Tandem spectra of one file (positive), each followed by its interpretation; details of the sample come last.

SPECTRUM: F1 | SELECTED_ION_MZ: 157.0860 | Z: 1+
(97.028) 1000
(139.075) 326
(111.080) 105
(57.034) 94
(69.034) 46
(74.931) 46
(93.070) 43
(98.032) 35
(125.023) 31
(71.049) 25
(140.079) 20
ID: Ion formula C8H13O3+; adduct and structure open. Eluted at 132 s.
Fragment ions: 57.034 = C3H5O+; 69.034 = C4H5O+; 93.070 = C7H9+; 97.028 = C5H5O2+; 111.080 = C7H11O+; 139.075 = C8H11O2+

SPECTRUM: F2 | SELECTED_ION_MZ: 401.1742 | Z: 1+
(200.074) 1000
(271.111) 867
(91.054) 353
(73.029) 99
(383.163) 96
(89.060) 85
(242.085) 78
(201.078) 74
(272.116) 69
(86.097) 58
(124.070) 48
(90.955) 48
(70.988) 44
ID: Ion C18H29N2O6S+, likely [M+H]+ of C18H28N2O6S; structure open. Eluted at 132 s.
Chance of each structure for C18H28N2O6S [M+H]+: CC(C)(CO)C(O)C(=O)NCCC(=O)NCCS(=O)(=O)Cc1ccccc1 (in silico) (0.20); something else (0.80)
Fragment ions: 73.029 = C3H5O2+; 86.097 = C5H12N+; 89.060 = C4H9O2+; 91.054 = C7H7+; 200.074 = C9H14NO2S+; 242.085 = C11H16NO3S+; 271.111 = C12H19N2O3S+; 383.163 = C18H27N2O5S+

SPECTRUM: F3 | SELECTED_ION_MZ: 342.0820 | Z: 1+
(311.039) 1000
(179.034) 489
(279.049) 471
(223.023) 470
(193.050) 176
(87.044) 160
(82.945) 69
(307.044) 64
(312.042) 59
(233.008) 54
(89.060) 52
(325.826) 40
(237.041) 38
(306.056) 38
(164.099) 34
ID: Ion formula C14H16NO9+; adduct and structure open. Eluted at 150 s.
Fragment ions: 87.044 = C4H7O2+; 89.060 = C4H9O2+; 179.034 = C9H7O4+; 193.050 = C10H9O4+; 223.023 = C10H7O6+; 279.049 = C13H11O7+; 307.044 = C14H11O8+; 311.039 = C13H11O9+

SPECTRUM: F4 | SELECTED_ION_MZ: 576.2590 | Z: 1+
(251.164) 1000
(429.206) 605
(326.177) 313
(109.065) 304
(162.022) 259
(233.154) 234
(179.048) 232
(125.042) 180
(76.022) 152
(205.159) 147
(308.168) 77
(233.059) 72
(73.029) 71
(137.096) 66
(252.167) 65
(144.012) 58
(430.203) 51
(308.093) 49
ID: Unassigned. Eluted at 149 s.

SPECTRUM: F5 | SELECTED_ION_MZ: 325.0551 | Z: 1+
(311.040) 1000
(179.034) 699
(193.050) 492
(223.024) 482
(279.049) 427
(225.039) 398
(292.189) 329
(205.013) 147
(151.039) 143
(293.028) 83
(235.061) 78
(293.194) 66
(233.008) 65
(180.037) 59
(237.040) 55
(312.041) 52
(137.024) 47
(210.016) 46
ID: Ion formula C14H13O9+; adduct and structure open. Eluted at 150 s.
Fragment ions: 137.024 = C7H5O3+; 151.039 = C8H7O3+; 179.034 = C9H7O4+; 193.050 = C10H9O4+; 223.024 = C10H7O6+; 225.039 = C10H9O6+; 235.061 = C12H11O5+; 237.040 = C11H9O6+; 279.049 = C13H11O7+; 293.028 = C13H9O8+; 311.040 = C13H11O9+

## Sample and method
Source given for the study: environmental samples
MS platform: Q Exactive
Preparation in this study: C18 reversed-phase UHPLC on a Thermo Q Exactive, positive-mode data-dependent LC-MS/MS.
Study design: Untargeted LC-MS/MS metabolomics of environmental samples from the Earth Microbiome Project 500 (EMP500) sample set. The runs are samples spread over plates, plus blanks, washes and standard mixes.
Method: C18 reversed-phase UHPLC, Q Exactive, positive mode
Data set: EMP 500 Metabolomics
